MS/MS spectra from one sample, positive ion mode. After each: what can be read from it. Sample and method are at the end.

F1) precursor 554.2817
60.0444 34 C2H6NO+; 70.0651 11 C4H8N+; 74.0599 28 C3H8NO+; 86.0962 79 C5H12N+; 87.0551 17 C3H7N2O+; 98.0599 12 C5H8NO+; 116.0704 36 C5H10NO2+; 120.0806 43 C8H10N+; 125.0706 6 C6H9N2O+; 128.1066 10 C7H14NO+; 143.0813 17 C6H11N2O2+; 161.0918 17 C6H13N2O3+; 166.0859 32 C9H12NO2+; 171.0759 13 C7H11N2O3+; 173.1281 100 C8H17N2O2+; 189.0865 39 C7H13N2O4+; 201.1226 32 C9H17N2O3+; 267.1330 25 C13H19N2O4+; 270.1442 13 C12H20N3O4+; 288.1541 10 C12H22N3O5+; 318.1439 23 C16H20N3O4+; 336.1544 10 C16H22N3O5+; 354.1652 16 C16H24N3O6+; 371.1915 25 C16H27N4O6+; 518.2598 16 C25H36N5O7+ (2 H2O lost); 536.2693 5 C25H38N5O8+ (H2O lost)
Call: Ion C25H40N5O9+, likely [M+H]+ of C25H39N5O9; structure open. It comes off at 4.0 min.
Ranked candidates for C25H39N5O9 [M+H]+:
  17% CC(C)CC(NC(=O)C(N)CO)C(=O)NC(CO)C(=O)NC(C(=O)NC(Cc1ccccc1)C(=O)O)C(C)O (in silico)
  83% something else

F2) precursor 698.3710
70.0650 100 C4H8N+; 72.0807 6 C4H10N+; 84.0806 4 C5H10N+; 127.0864 57 C6H11N2O+; 155.0811 46 C7H11N2O2+; 169.1331 8 C9H17N2O+; 252.1336 12 C12H18N3O3+; 323.2071 9; 351.2015 12; 438.2336 6; 567.2750 9 C25H39N6O9+; 698.3695 26 precursor
Call: Ion C31H52N7O11+, likely [M+H]+ of C31H51N7O11; structure open. It comes off at 4.0 min.
Ranked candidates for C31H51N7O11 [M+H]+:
  7% CCC(C)C(NC(=O)C(CCC(=O)O)NC(=O)C(CO)NC(=O)C(NC(=O)C1CCCN1C(=O)C1CCCN1C(=O)CN)C(C)C)C(=O)O (in silico)
  6% CC(C)CC(NC(=O)C(CCC(=O)O)NC(=O)C(CO)NC(=O)C(NC(=O)C1CCCN1C(=O)C1CCCN1C(=O)CN)C(C)C)C(=O)O (in silico)
  87% something else

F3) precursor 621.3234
70.0651 10 C4H8N+; 72.0806 13 C4H10N+; 84.0443 15 C4H6NO+; 84.0806 5 C5H10N+; 86.0963 61 C5H12N+; 102.0546 6 C4H8NO2+; 118.0861 5 C5H12NO2+; 120.0806 100 C8H10N+; 152.0701 8 C8H10NO2+; 181.0605 5 C8H9N2O3+; 185.0917 4 C8H13N2O3+; 198.0758 5 C9H12NO4+; 226.0815 4 C9H12N3O4+; 232.1289 9 C9H18N3O4+; 233.1644 25 C14H21N2O+; 261.1593 19 C15H21N2O2+; 280.1285 7 C13H18N3O4+; 343.1600 8 C14H23N4O6+; 361.1710 10 C14H25N4O7+; 390.2022 8 C20H28N3O5+; 504.2452 5 C24H34N5O7+; 505.2278 5 C24H33N4O8+; 604.2941 4 C29H42N5O9+ (NH3 lost); 621.3258 5 precursor
Call: Ion C29H45N6O9+, likely [M+H]+ of C29H44N6O9; structure open. It comes off at 4.1 min.
Ranked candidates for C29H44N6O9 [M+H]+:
  17% CC(C)CC(NC(=O)C(N)Cc1ccccc1)C(=O)NC(CCC(=O)O)C(=O)NC(CC(N)=O)C(=O)NC(C(=O)O)C(C)C (in silico)
  83% something else

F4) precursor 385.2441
70.0650 100 C4H8N+; 86.0963 27 C5H12N+; 132.1017 8 C6H14NO2+; 143.1178 10 C7H15N2O+; 203.1385 5 C9H19N2O3+; 215.1386 71 C10H19N2O3+; 229.1541 7 C11H21N2O3+
Call: Ion C18H33N4O5+, likely [M+H]+ of C18H32N4O5; structure open. It comes off at 3.9 min.
Ranked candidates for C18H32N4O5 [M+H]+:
  13% CCC(C)C(NC(=O)CN)C(=O)N1CCCC1C(=O)NC(C(=O)O)C(C)C (in silico)
  5% CC(C)CC(NC(=O)CN)C(=O)N1CCCC1C(=O)NC(C(=O)O)C(C)C (in silico)
  82% something else

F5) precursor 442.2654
70.0650 100 C4H8N+; 86.0962 44 C5H12N+; 215.1386 96 C10H19N2O3+
Call: Ion C20H36N5O6+, likely [M+H]+ of C20H35N5O6; structure open. Class: Polypeptides. It comes off at 3.9 min.
Ranked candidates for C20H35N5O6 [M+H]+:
  6% CCC(C)C(N)C(=O)NC(CC(N)=O)C(=O)N1CCCC1C(=O)NC(C(=O)O)C(C)C (in silico)
  4% CCC(C)C(NC(=O)CNC(=O)CN)C(=O)N1CCCC1C(=O)NC(C(=O)O)C(C)C (in silico)
  90% something else

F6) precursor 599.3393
70.0651 100 C4H8N+; 84.0442 4 C4H6NO+; 86.0963 31 C5H12N+; 102.0548 7 C4H8NO2+; 127.0864 15 C6H11N2O+; 155.0812 34 C7H11N2O2+; 183.1488 5 C10H19N2O+; 256.1285 4 C11H18N3O4+; 284.1235 18 C12H18N3O5+; 397.2066 11 C18H29N4O6+; 486.2552 7 C21H36N5O8+; 510.2914 6 C24H40N5O7+ (C3H7NO2 lost); 599.3386 41 precursor
Call: Ion C27H47N6O9+, likely [M+H]+ of C27H46N6O9; structure open. It comes off at 3.9 min.

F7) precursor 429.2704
70.0650 97 C4H8N+; 72.0806 5 C4H10N+; 74.0600 8 C3H8NO+; 86.0963 12 C5H12N+; 101.0707 8 C4H9N2O+; 187.1437 21 C9H19N2O2+; 215.1385 100 C10H19N2O3+
Call: The ion is C20H37N4O6+. It comes off at 4.0 min.

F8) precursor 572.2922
70.0650 100 C4H8N+; 72.0807 22 C4H10N+; 84.0442 6 C4H6NO+; 102.0548 6 C4H8NO2+; 181.0604 6 C8H9N2O3+; 199.0708 6 C8H11N2O4+; 227.0657 5 C9H11N2O5+; 229.1541 84 C11H21N2O3+; 245.0760 8 C9H13N2O6+
Call: The ion is C25H42N5O10+. It comes off at 4.0 min.

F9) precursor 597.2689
56.0496 50 C3H6N+; 60.0445 9 C2H6NO+; 61.0107 27 C2H5S+; 70.0287 8 C3H4NO+; 70.0650 28 C4H8N+; 72.0806 11 C4H10N+; 86.0964 13 C5H12N+; 87.0552 16 C3H7N2O+; 104.0527 100 C4H10NS+; 117.0366 8 C5H9OS+; 120.0806 81 C8H10N+; 157.0609 8 C6H9N2O3+; 201.0690 19; 202.0815 8 C7H12N3O4+; 207.1125 37 C11H15N2O2+; 229.0640 15; 235.1071 29 C12H15N2O3+; 246.0899 42; 265.1540 11 C14H21N2O3+; 315.1115 23; 333.1216 33 C12H21N4O5S+; 352.1855 13; 434.1825 10; 435.1682 16; 452.1941 11; 462.1797 21 C21H28N5O5S+; 480.1899 13 C21H30N5O6S+; 597.2673 12 precursor
Call: Ion C26H41N6O8S+, likely [M+H]+ of C26H40N6O8S; structure open. It comes off at 4.0 min.
Ranked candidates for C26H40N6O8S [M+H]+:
  19% CSCCC(N)C(=O)NC(CC(N)=O)C(=O)NC(CO)C(=O)NC(Cc1ccccc1)C(=O)NC(C(=O)O)C(C)C (in silico)
  81% something else

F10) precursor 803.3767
60.0445 5 C2H6NO+; 70.0650 100 C4H8N+; 84.0442 8 C4H6NO+; 86.0962 21 C5H12N+; 88.0391 9 C3H6NO2+; 102.0549 7 C4H8NO2+; 127.0863 13 C6H11N2O+; 155.0812 8 C7H11N2O2+; 157.0970 10 C7H13N2O2+; 167.0812 16 C8H11N2O2+; 173.1279 6 C8H17N2O2+; 181.0604 7 C8H9N2O3+; 185.0918 9 C8H13N2O3+; 217.0813 8 C8H13N2O5+; 224.1026 11 C10H14N3O3+; 242.1130 5 C10H16N3O4+; 245.0757 5 C9H13N2O6+; 415.2535 10; 424.2182 5; 472.2743 5; 559.3069 4; 650.2768 6; 668.2868 17; 686.2964 9 C28H44N7O13+; 803.3699 5 precursor
Call: Ion C33H55N8O15+, likely [M+H]+ of C33H54N8O15; structure open. Class: Polypeptides. It comes off at 3.9 min.

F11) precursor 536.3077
70.0651 7 C4H8N+; 72.0806 9 C4H10N+; 86.0963 37 C5H12N+; 91.0539 6 C7H7+; 115.0863 12 C5H11N2O+; 118.0862 11 C5H12NO2+; 119.0488 6 C8H7O+; 136.0755 100 C8H10NO+; 143.0813 12 C6H11N2O2+; 189.1230 5 C8H17N2O3+; 249.1591 30 C14H21N2O2+; 260.1600 8 C11H22N3O4+; 277.1540 20 C15H21N2O3+; 348.1911 17 C18H26N3O4+; 419.2267 8 C21H31N4O5+
Call: Ion C26H42N5O7+, likely [M+H]+ of C26H41N5O7; structure open. Class: Carboxylic acids and derivatives. It comes off at 4.0 min.

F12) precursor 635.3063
56.0496 49 C3H6N+; 61.0107 19 C2H5S+; 70.0651 22 C4H8N+; 72.0807 61 C4H10N+; 74.0599 52 C3H8NO+; 84.0441 14 C4H6NO+; 84.0807 18 C5H10N+; 86.0963 15 C5H12N+; 101.0709 31 C4H9N2O+; 104.0526 85 C4H10NS+; 120.0806 11 C8H10N+; 127.0863 27 C6H11N2O+; 145.0969 100 C6H13N2O2+; 173.0917 61 C7H13N2O3+; 175.0900 9 C7H15N2OS+; 187.1073 31 C8H15N2O3+; 201.0682 9 C8H13N2O2S+; 215.1021 9 C9H15N2O4+; 219.0785 10; 247.0733 21; 304.1320 9; 346.1418 11; 369.1761 9; 387.1856 12 C16H27N4O7+; 419.1566 28; 490.2297 18; 500.2149 17 C21H34N5O7S+; 518.2276 34 C21H36N5O8S+
Call: Ion C26H47N6O10S+, likely [M+H]+ of C26H46N6O10S; structure open. Class: Carboxylic acids and derivatives. It comes off at 3.9 min.

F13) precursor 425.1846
56.0496 6 C3H6N+; 61.0107 12 C2H5S+; 68.0494 11 C4H6N+; 70.0650 14 C4H8N+; 104.0525 6 C4H10NS+; 113.0707 100 C5H9N2O+; 120.0806 32 C8H10N+; 161.0740 32 C6H13N2OS+; 166.0860 35 C9H12NO2+; 189.0689 36; 237.1228 40 C12H17N2O3+; 260.1056 15
Call: Ion C19H29N4O5S+, likely [M+H]+ of C19H28N4O5S; structure open. It comes off at 4.0 min.
Ranked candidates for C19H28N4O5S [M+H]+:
  21% CSCCC(NC(=O)CN)C(=O)NC(C)C(=O)NC(Cc1ccccc1)C(=O)O (in silico)
  79% something else

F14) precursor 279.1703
57.0699 5 C4H9+; 86.0962 95 C5H12N+; 120.0806 28 C8H10N+; 149.0230 100 C8H5O3+; 166.0862 9 C9H12NO2+; 279.1692 6 precursor
Call: Ion C15H23N2O3+, likely [M+H]+ of C15H22N2O3; structure open. It comes off at 4.1 min.
Ranked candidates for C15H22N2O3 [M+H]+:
  17% H-Ile-Phe, CCC(C)C(N)C(=O)NC(Cc1ccccc1)C(=O)O
  6% H-Leu-Phe-OH, CC(C)CC(N)C(=O)NC(Cc1ccccc1)C(=O)O
  77% something else

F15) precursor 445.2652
69.0698 7 C5H9+; 72.0807 39 C4H10N+; 86.0962 100 C5H12N+; 187.1072 4 C8H15N2O3+; 201.1230 9 C9H17N2O3+; 215.1022 8 C9H15N2O4+; 231.1697 16 C11H23N2O3+; 328.1857 7 C15H26N3O5+
Call: Ion C20H37N4O7+, likely [M+H]+ of C20H36N4O7; structure open. It comes off at 3.9 min.
Ranked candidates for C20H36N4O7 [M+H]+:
  9% CCC(C)C(NC(=O)C(CC(=O)O)NC(=O)C(NC(=O)C(N)C(C)C)C(C)C)C(=O)O (in silico)
  6% CCC(C)C(NC(=O)C(NC(=O)C(N)C(C)C)C(C)C)C(=O)NC(CC(=O)O)C(=O)O
  5% CC(C)CC(NC(=O)C(CC(=O)O)NC(=O)C(NC(=O)C(N)C(C)C)C(C)C)C(=O)O (in silico)
  80% something else

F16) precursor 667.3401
70.0650 100 C4H8N+; 72.0807 47 C4H10N+; 86.0962 22 C5H12N+; 129.1021 16 C6H13N2O+; 133.0606 8 C4H9N2O3+; 169.0606 5 C7H9N2O3+; 213.0866 9 C9H13N2O4+; 230.1129 96 C9H16N3O4+; 297.1552 11; 325.1498 17; 343.1967 5; 438.2332 7
Call: Ion C29H47N8O10+, likely [M+H]+ of C29H46N8O10; structure open. It comes off at 4.0 min.

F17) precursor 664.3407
70.0651 56 C4H8N+; 85.0395 11 C3H5N2O+; 86.0963 23 C5H12N+; 87.0553 8 C3H7N2O+; 98.0234 5 C4H4NO2+; 113.0709 10 C5H9N2O+; 115.0865 22 C5H11N2O+; 120.0806 100 C8H10N+; 127.0500 14 C5H7N2O2+; 132.1016 11 C6H14NO2+; 144.0764 15 C5H10N3O2+; 172.0714 17 C6H10N3O3+; 172.1072 10 C7H14N3O2+; 177.1020 9 C10H13N2O+; 198.0873 5 C8H12N3O3+; 205.0967 6 C11H13N2O2+; 214.0972 7; 215.1138 5 C8H15N4O3+; 260.1027 8 C13H14N3O3+; 274.1177 5 C14H16N3O3+; 319.1397 14 C13H17N7O3+•; 346.2082 6; 376.1598 7; 499.1891 7 C27H24FN6O3+; 516.2177 7; 621.3353 13 C37H42FN6O2+ (HNCO lost); 647.3093 12 C38H40FN6O3+ (NH3 lost); 664.3379 13 precursor
Call: Formula C38H42FN7O3 ([M+H]+), rings plus double bonds: 21. No structure assigned. It comes off at 4.0 min.

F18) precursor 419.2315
55.0544 7 C4H7+; 72.0806 100 C4H10N+; 75.0552 9 C2H7N2O+; 86.0962 34 C5H12N+; 143.1176 42 C7H15N2O+; 150.0581 12 C5H12NO2S+; 171.1124 19 C8H15N2O2+; 225.1593 5 C12H21N2O2+; 249.1260 28 C10H21N2O3S+; 270.1805 10 C13H24N3O3+
Call: Ion C18H35N4O5S+, likely [M+H]+ of C18H34N4O5S; structure open. It comes off at 4.0 min.
Ranked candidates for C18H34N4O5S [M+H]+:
  19% CCC(C)C(NC(=O)CN)C(=O)NC(C(=O)NC(CCSC)C(=O)O)C(C)C (in silico)
  81% something else

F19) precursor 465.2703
55.0544 4 C4H7+; 70.0650 5 C4H8N+; 72.0807 33 C4H10N+; 75.0552 7 C2H7N2O+; 84.0441 12 C4H6NO+; 86.0962 41 C5H12N+; 91.0541 4 C7H7+; 102.0549 8 C4H8NO2+; 119.0492 6 C8H7O+; 120.0806 100 C8H10N+; 132.1015 16 C6H14NO2+; 136.0755 86 C8H10NO+; 143.1179 11 C7H15N2O+; 186.0895 7; 189.1229 7 C8H17N2O3+; 203.1387 19 C9H19N2O3+; 235.1435 35 C13H19N2O2+; 249.1235 23 C13H17N2O3+; 263.1378 26 C14H19N2O3+; 277.1180 26 C14H17N2O4+; 334.1386 5 C16H20N3O5+; 334.1753 8 C17H24N3O4+
Call: Ion C23H37N4O6+, likely [M+H]+ of C23H36N4O6; structure open. It comes off at 4.0 min.

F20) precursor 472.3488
70.0651 7 C4H8N+; 72.0807 20 C4H10N+; 84.0806 100 C5H10N+; 86.0962 17 C5H12N+; 101.1071 6 C5H13N2+; 129.1020 53 C6H13N2O+; 183.1492 5 C10H19N2O+; 197.1649 7 C11H21N2O+; 242.1862 6 C12H24N3O2+; 341.2534 5 C17H33N4O3+; 472.3481 47 precursor
Call: Ion C23H46N5O5+, likely [M+H]+ of C23H45N5O5; structure open. It comes off at 3.9 min.

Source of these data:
Source: Homo sapiens
MS platform: Q Exactive
Sample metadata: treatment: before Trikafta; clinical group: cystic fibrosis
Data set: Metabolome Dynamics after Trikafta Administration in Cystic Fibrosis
